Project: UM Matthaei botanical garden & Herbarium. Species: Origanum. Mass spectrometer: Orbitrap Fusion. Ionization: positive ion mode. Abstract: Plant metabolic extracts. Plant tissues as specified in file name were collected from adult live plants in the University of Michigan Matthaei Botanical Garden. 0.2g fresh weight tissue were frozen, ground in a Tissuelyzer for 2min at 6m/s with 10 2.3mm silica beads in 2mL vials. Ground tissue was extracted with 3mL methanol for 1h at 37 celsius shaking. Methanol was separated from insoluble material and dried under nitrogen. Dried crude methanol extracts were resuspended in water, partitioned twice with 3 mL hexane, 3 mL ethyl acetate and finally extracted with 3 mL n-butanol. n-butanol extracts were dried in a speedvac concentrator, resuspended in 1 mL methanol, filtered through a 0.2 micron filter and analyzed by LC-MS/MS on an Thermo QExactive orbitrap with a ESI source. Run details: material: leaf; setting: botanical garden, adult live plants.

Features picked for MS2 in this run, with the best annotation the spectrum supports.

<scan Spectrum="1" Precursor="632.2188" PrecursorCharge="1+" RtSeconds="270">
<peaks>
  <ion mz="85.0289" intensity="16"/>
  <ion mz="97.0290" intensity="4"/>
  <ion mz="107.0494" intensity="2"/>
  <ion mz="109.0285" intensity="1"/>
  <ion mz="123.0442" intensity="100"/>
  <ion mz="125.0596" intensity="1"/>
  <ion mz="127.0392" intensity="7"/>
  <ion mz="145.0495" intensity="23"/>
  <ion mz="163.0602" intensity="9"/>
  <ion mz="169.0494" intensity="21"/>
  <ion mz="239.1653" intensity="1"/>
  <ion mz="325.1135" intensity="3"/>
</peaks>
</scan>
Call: Likely formula C27H34O16 ([M+NH4]+, ion C27H38NO16+). Confidence 0.99.
Assigned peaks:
169.0494: C8H9O4+
163.0602: C6H11O5+
145.0495: C6H9O4+
123.0442: C7H7O2+
85.0289: C4H5O2+

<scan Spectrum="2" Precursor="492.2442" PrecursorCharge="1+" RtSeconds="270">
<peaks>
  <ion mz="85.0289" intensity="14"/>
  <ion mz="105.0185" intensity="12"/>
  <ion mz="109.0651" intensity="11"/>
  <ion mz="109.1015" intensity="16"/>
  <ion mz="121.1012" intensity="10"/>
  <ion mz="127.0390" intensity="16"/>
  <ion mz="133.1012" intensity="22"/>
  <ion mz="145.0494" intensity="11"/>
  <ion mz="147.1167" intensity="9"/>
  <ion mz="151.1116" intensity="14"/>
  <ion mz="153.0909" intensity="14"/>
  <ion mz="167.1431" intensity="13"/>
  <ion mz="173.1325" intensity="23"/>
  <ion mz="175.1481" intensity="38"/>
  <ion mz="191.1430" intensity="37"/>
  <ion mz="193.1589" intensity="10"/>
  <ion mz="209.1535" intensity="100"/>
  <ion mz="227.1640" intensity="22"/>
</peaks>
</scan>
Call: Likely formula C22H34O11 ([M+NH4]+, ion C22H38NO11+). Confidence 0.97.
Assigned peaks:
227.1640: C13H23O3+
209.1535: C13H21O2+
193.1589: C13H21O+
191.1430: C13H19O+
175.1481: C13H19+
173.1325: C13H17+
167.1431: C11H19O+
153.0909: C9H13O2+
151.1116: C10H15O+
147.1167: C11H15+
145.0494: C6H9O4+
133.1012: C10H13+
121.1012: C9H13+
109.1015: C8H13+
109.0651: C7H9O+
105.0185: C3H5O4+
85.0289: C4H5O2+

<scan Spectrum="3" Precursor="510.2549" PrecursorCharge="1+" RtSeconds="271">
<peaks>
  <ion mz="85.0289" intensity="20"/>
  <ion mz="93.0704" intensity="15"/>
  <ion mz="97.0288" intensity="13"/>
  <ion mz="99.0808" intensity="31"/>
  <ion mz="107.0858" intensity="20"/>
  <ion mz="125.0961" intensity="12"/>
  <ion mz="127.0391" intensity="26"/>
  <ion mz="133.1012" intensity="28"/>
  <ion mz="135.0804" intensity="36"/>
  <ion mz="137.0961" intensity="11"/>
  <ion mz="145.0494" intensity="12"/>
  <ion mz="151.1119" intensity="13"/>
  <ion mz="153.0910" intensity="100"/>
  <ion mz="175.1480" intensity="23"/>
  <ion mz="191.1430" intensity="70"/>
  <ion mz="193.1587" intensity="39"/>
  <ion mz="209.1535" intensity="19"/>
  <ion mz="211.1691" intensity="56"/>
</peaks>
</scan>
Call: Likely formula C22H36O12 ([M+NH4]+, ion C22H40NO12+). Confidence 0.97.
Assigned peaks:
211.1691: C13H23O2+
209.1535: C13H21O2+
193.1587: C13H21O+
191.1430: C13H19O+
175.1480: C13H19+
153.0910: C9H13O2+
151.1119: C10H15O+
145.0494: C6H9O4+
137.0961: C9H13O+
135.0804: C9H11O+
133.1012: C10H13+
125.0961: C8H13O+
107.0858: C8H11+
99.0808: C6H11O+
97.0288: C5H5O2+
93.0704: C7H9+
85.0289: C4H5O2+

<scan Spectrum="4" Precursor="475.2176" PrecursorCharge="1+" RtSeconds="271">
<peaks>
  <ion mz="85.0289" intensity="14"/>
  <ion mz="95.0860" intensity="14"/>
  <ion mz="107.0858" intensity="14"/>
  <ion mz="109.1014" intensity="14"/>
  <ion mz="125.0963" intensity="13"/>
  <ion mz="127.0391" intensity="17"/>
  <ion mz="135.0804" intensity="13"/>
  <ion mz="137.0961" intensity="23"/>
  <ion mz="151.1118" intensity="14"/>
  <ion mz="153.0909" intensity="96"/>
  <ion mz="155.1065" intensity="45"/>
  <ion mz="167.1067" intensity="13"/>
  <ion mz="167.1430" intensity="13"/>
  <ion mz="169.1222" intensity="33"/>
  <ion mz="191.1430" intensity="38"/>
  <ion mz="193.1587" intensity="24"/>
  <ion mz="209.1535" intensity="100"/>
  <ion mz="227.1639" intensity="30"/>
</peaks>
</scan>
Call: Tentative composition C22H35O11+. Confidence 0.78.
Assigned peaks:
227.1639: C13H23O3+
209.1535: C13H21O2+
193.1587: C13H21O+
191.1430: C13H19O+
169.1222: C10H17O2+
167.1430: C11H19O+
167.1067: C10H15O2+
155.1065: C9H15O2+
153.0909: C9H13O2+
151.1118: C10H15O+
137.0961: C9H13O+
135.0804: C9H11O+
125.0963: C8H13O+
109.1014: C8H13+
107.0858: C8H11+
95.0860: C7H11+
85.0289: C4H5O2+

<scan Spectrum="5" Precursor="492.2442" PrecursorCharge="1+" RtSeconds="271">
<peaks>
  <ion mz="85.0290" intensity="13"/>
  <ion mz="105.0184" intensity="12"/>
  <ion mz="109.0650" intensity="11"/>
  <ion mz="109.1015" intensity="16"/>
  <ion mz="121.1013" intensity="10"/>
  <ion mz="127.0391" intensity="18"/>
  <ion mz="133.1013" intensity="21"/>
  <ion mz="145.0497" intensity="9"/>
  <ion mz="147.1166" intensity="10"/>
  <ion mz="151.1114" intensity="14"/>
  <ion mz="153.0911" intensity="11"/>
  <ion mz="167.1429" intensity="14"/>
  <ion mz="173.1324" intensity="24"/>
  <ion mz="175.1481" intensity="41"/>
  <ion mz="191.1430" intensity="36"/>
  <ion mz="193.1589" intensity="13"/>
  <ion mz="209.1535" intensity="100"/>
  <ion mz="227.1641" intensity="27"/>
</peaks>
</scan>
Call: Likely formula C22H34O11 ([M+NH4]+, ion C22H38NO11+). Confidence 0.97.
Assigned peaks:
227.1641: C13H23O3+
209.1535: C13H21O2+
193.1589: C13H21O+
191.1430: C13H19O+
175.1481: C13H19+
173.1324: C13H17+
167.1429: C11H19O+
153.0911: C9H13O2+
151.1114: C10H15O+
147.1166: C11H15+
145.0497: C6H9O4+
133.1013: C10H13+
121.1013: C9H13+
109.1015: C8H13+
109.0650: C7H9O+
105.0184: C3H5O4+
85.0290: C4H5O2+
